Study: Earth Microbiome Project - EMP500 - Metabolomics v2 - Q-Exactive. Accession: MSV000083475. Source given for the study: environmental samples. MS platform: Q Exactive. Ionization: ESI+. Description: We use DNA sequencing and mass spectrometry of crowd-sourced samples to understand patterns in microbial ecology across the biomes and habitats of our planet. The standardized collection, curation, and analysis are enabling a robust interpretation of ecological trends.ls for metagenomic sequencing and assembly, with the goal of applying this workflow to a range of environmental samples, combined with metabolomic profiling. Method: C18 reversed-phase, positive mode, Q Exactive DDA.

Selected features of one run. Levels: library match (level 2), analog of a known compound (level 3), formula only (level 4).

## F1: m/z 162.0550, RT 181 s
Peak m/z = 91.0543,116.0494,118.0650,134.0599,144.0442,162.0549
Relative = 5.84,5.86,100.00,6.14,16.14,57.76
ann = C7H7+,C8H6N+,C8H8N+,C8H8NO+,C9H6NO+,precursor
Result: Putatively Indole-3-carboxylic acid (C9H7NO2, [M+H]+): O=C(O)c1c[nH]c2ccccc12

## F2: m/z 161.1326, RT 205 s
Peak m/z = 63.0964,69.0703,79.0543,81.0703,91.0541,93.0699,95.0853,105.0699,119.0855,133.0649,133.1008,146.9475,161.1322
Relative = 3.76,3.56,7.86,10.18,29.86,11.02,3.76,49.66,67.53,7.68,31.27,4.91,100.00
ann = -,C5H9+,C6H7+,C6H9+,C7H7+,C7H9+,C7H11+,C8H9+,C9H11+,-,C10H13+,-,precursor
Result: Composition C12H17+; not identified further.

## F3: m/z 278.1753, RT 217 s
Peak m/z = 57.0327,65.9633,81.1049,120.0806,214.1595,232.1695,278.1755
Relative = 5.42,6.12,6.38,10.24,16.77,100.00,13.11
ann = C3H5O+,-,-,C8H10N+,C15H20N+,C15H22NO+,precursor
Result: C16H24NO3+; most likely C16H23NO3 as [M+H]+. No structure assigned.
Ranked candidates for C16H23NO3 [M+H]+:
CCCCCC(=O)CNC(Cc1ccccc1)C(=O)O (in silico): 0.18
none of these: 0.82

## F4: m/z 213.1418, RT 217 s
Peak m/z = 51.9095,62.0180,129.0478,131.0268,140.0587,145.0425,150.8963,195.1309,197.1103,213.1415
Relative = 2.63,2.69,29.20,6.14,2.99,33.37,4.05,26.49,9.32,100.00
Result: Unknown.

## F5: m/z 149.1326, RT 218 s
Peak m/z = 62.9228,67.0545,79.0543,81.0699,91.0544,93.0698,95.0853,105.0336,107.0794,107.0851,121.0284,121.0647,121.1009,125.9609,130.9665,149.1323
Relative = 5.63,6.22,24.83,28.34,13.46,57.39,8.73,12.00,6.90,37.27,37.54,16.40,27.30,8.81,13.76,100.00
ann = -,C5H7+,C6H7+,C6H9+,C7H7+,C7H9+,C7H11+,-,-,C8H11+,-,-,C9H13+,-,-,precursor
Result: Composition C11H17+; not identified further.

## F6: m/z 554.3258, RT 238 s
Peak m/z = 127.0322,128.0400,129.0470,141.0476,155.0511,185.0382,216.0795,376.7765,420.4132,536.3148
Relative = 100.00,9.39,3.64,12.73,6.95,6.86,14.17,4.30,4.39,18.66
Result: No annotation.

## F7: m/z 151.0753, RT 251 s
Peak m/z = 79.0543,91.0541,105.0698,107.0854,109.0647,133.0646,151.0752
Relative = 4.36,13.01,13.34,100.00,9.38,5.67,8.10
ann = C6H7+,C7H7+,C8H9+,C8H11+,C7H9O+,C9H9O+,precursor
Result: Composition C9H11O2+; not identified further.

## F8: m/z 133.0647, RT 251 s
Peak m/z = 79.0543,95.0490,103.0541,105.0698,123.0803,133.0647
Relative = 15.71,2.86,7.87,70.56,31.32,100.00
ann = C6H7+,C6H7O+,C8H7+,C8H9+,-,precursor
Result: Composition C9H9O+; not identified further. Likely class: Benzene and substituted derivatives.

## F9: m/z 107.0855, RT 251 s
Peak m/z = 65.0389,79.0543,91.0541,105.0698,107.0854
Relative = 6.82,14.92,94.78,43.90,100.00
ann = C5H5+,C6H7+,C7H7+,-,precursor
Result: Composition C8H11+; not identified further.

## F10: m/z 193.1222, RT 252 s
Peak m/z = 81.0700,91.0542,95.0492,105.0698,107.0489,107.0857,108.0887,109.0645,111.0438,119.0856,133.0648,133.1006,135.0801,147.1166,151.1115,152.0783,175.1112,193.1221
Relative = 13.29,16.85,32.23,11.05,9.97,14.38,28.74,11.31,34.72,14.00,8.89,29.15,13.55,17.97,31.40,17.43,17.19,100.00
ann = C6H9+,C7H7+,C6H7O+,C8H9+,C7H7O+,C8H11+,-,C7H9O+,C6H7O2+,C9H11+,C9H9O+,C10H13+,C9H11O+,C11H15+,C10H15O+,-,C12H15O+,precursor
Result: Composition C12H17O2+; not identified further.

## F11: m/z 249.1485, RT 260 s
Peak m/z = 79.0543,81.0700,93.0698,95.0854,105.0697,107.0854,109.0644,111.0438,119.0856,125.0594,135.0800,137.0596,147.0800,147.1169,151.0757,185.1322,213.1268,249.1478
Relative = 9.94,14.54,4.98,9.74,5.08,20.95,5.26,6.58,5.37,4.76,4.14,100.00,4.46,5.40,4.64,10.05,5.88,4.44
ann = C6H7+,C6H9+,C7H9+,C7H11+,C8H9+,C8H11+,C7H9O+,C6H7O2+,C9H11+,C7H9O2+,C9H11O+,C8H9O2+,C10H11O+,C11H15+,C9H11O2+,C14H17+,C15H17O+,precursor
Result: C15H21O3+; most likely C15H20O3 as [M+H]+. No structure assigned.

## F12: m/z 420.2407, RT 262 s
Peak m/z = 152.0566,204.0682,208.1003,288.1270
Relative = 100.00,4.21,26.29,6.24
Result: Not annotated.

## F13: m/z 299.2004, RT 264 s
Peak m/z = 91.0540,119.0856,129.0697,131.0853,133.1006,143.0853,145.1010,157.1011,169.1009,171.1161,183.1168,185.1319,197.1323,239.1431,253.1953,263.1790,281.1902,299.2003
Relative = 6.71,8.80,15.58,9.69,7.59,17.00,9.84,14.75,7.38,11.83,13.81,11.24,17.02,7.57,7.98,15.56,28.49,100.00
ann = C7H7+,C9H11+,C10H9+,C10H11+,C10H13+,C11H11+,C11H13+,C12H13+,C13H13+,C13H15+,C14H15+,C14H17+,C15H17+,C17H19O+,C19H25+,C20H23+,C20H25O+,precursor
Result: Composition C20H27O2+; not identified further.

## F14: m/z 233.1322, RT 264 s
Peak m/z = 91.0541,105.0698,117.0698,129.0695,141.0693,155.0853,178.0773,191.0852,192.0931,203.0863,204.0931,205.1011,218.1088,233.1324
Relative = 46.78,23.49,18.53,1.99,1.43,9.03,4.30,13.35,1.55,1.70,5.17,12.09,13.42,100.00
ann = C7H7+,C8H9+,C9H9+,C10H9+,-,C12H11+,-,C15H11+,-,-,C16H12+•,C16H13+,C17H14+•,precursor
Result: Composition C18H17+; not identified further.

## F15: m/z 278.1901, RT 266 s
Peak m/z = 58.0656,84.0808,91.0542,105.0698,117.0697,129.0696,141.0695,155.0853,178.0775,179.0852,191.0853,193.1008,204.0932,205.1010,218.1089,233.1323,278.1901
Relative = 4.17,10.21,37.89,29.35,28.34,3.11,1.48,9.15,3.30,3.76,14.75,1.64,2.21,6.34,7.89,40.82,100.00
ann = C3H8N+ dimethyliminium,C5H10N+,C7H7+ benzyl/tropylium,C8H9+,C9H9+,C10H9+,C11H9+,C12H11+,-,C14H11+,C15H11+,C15H13+,-,C16H13+ (*C=C1c2ccccc2CCc2ccccc21),C17H14+•,C18H17+,precursor
Result: Neutral formula C20H23N ([M+H]+); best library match Amitriptyline, SMILES C1Cc2ccccc2C(=CCCN(C)C)c2ccccc21. Class: Dibenzocycloheptenes.

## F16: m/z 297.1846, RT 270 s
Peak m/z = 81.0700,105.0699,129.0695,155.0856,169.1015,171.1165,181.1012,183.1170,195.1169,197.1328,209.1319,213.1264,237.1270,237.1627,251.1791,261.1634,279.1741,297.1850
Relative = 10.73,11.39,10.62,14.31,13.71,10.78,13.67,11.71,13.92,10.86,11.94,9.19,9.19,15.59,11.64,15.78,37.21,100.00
ann = C6H9+,C8H9+,C10H9+,C12H11+,C13H13+,C13H15+,C14H13+,C14H15+,C15H15+,C15H17+,C16H17+,C15H17O+,C17H17O+,C18H21+,C19H23+,C20H21+,C20H23O+,precursor
Result: Composition C20H25O2+; not identified further.

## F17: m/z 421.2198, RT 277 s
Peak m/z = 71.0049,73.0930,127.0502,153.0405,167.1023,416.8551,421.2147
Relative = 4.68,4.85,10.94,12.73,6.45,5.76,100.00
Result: No annotation.

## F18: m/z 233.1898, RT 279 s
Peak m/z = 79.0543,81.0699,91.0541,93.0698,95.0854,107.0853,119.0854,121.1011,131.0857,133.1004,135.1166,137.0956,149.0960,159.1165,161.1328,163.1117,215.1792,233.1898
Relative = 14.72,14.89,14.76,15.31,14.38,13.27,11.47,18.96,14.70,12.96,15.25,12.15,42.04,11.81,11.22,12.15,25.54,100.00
ann = C6H7+,C6H9+,C7H7+,C7H9+,C7H11+,C8H11+,C9H11+,C9H13+,C10H11+,C10H13+,C10H15+,C9H13O+,C10H13O+,C12H15+,C12H17+,C11H15O+,C16H23+,precursor
Result: Composition C16H25O+; not identified further.

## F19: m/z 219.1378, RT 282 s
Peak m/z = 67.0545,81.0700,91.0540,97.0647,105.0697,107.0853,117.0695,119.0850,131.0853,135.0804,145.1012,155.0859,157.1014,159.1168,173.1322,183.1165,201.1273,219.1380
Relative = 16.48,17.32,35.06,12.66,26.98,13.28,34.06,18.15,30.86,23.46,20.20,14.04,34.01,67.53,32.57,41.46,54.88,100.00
ann = C5H7+,C6H9+,C7H7+,C6H9O+,C8H9+,C8H11+,C9H9+,C9H11+,C10H11+,C9H11O+,C11H13+,C12H11+,C12H13+,C12H15+,C13H17+,C14H15+,C14H17O+,precursor
Result: Composition C14H19O2+; not identified further.

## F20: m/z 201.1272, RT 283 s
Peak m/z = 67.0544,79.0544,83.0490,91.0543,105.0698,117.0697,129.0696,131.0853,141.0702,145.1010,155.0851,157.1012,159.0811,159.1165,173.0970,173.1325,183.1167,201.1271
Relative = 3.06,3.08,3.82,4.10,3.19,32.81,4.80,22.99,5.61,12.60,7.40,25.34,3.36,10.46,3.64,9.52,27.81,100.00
ann = C5H7+,C6H7+,C5H7O+,C7H7+,C8H9+,C9H9+,C10H9+,C10H11+,C11H9+,C11H13+,C12H11+,C12H13+,C11H11O+,C12H15+,-,C13H17+,C14H15+,precursor
Result: Composition C14H17O+; not identified further.

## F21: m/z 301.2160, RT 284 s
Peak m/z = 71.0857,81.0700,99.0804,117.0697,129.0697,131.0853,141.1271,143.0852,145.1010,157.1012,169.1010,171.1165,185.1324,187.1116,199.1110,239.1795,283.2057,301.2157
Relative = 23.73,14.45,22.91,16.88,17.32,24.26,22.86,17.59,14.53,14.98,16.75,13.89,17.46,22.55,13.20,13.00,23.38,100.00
ann = C5H11+,C6H9+,C6H11O+,C9H9+,C10H9+,C10H11+,C9H17O+,C11H11+,C11H13+,C12H13+,C13H13+,C13H15+,C14H17+,C13H15O+,C14H15O+,C18H23+,C20H27O+,precursor
Result: Composition C20H29O2+; not identified further.

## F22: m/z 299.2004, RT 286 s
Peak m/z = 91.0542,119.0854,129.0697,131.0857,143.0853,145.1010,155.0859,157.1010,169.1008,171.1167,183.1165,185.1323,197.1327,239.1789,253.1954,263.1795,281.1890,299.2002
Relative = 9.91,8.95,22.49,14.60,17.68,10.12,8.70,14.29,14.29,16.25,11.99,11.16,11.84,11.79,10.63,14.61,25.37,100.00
ann = C7H7+,C9H11+,C10H9+,C10H11+,C11H11+,C11H13+,C12H11+,C12H13+,C13H13+,C13H15+,C14H15+,C14H17+,C15H17+,C18H23+,C19H25+,C20H23+,C20H25O+,precursor
Result: Composition C20H27O2+; not identified further.

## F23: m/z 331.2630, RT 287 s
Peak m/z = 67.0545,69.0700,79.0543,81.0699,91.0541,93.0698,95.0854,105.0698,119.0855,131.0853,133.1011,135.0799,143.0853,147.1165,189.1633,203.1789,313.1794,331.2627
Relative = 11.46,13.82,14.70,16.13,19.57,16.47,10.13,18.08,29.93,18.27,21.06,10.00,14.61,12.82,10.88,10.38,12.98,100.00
ann = C5H7+,C5H9+,C6H7+,C6H9+,C7H7+,C7H9+,C7H11+,C8H9+,C9H11+,C10H11+,C10H13+,C9H11O+,C11H11+,C11H15+,C14H21+,C15H23+,-,precursor
Result: Composition C22H35O2+; not identified further.

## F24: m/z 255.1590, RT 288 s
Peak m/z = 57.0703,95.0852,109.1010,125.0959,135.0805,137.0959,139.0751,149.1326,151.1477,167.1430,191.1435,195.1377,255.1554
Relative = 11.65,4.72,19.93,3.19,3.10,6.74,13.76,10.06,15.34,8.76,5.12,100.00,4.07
ann = C4H9+,C7H11+,C8H13+,-,-,C9H13O+,C8H11O2+,C11H17+,C11H19+,C11H19O+,C13H19O+,C12H19O2+,-
Result: C14H23O4+; most likely C14H22O4 as [M+H]+. No structure assigned.

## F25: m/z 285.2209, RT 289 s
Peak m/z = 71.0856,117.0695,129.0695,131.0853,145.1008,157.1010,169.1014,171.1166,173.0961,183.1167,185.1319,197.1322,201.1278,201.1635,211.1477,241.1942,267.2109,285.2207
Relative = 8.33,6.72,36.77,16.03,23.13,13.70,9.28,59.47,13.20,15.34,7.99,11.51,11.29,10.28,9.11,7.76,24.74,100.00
ann = C5H11+,C9H9+,C10H9+,C10H11+,C11H13+,C12H13+,C13H13+,C13H15+,C12H13O+,C14H15+,C14H17+,C15H17+,C14H17O+,C15H21+,C16H19+,C18H25+,C20H27+,precursor
Result: Composition C20H29O+; not identified further.

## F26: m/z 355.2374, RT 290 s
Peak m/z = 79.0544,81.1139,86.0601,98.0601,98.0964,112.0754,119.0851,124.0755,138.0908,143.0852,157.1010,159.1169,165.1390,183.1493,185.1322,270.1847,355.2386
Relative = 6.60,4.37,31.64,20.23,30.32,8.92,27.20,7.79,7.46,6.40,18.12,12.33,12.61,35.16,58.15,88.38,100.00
ann = C6H7+,-,C4H8NO+,C5H8NO+,C6H12N+,C6H10NO+,C9H11+,C7H10NO+,C8H12NO+,C11H11+,C12H13+,C12H15+,C10H17N2+,C10H19N2O+,C14H17+,C18H24NO+,precursor
Result: Best ion formula, uncertain: C22H31N2O2+.

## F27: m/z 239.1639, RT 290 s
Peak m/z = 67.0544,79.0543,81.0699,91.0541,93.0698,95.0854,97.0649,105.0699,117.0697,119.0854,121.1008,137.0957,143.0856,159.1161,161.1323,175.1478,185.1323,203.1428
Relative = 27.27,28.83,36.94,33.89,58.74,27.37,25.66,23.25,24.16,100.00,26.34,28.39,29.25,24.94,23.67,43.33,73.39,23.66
ann = C5H7+,C6H7+,C6H9+,C7H7+,C7H9+,C7H11+,C6H9O+,C8H9+,C9H9+,C9H11+,C9H13+,C9H13O+,C11H11+,C12H15+,C12H17+,C13H19+,C14H17+,C14H19O+
Result: Composition C14H23O3+; not identified further.

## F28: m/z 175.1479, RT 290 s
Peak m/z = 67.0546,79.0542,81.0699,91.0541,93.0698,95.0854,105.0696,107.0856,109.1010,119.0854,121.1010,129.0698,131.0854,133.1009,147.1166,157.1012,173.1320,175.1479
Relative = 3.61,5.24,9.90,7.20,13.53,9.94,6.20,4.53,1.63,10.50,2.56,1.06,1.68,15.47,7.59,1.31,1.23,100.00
ann = C5H7+,C6H7+,C6H9+,C7H7+,C7H9+,C7H11+,C8H9+,C8H11+,C8H13+,C9H11+,C9H13+,-,C10H11+,C10H13+,C11H15+,-,-,precursor
Result: Composition C13H19+; not identified further.

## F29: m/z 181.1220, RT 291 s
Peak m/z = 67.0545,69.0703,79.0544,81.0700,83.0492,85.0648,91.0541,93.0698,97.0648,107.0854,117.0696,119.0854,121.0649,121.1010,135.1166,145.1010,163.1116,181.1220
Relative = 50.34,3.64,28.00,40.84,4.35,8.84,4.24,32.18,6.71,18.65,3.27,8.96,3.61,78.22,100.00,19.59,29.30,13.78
ann = C5H7+,-,C6H7+,C6H9+,C5H7O+,C5H9O+,C7H7+,C7H9+,C6H9O+,C8H11+,-,C9H11+,-,C9H13+,C10H15+,C11H13+,C11H15O+,precursor
Result: Composition C11H17O2+; not identified further.
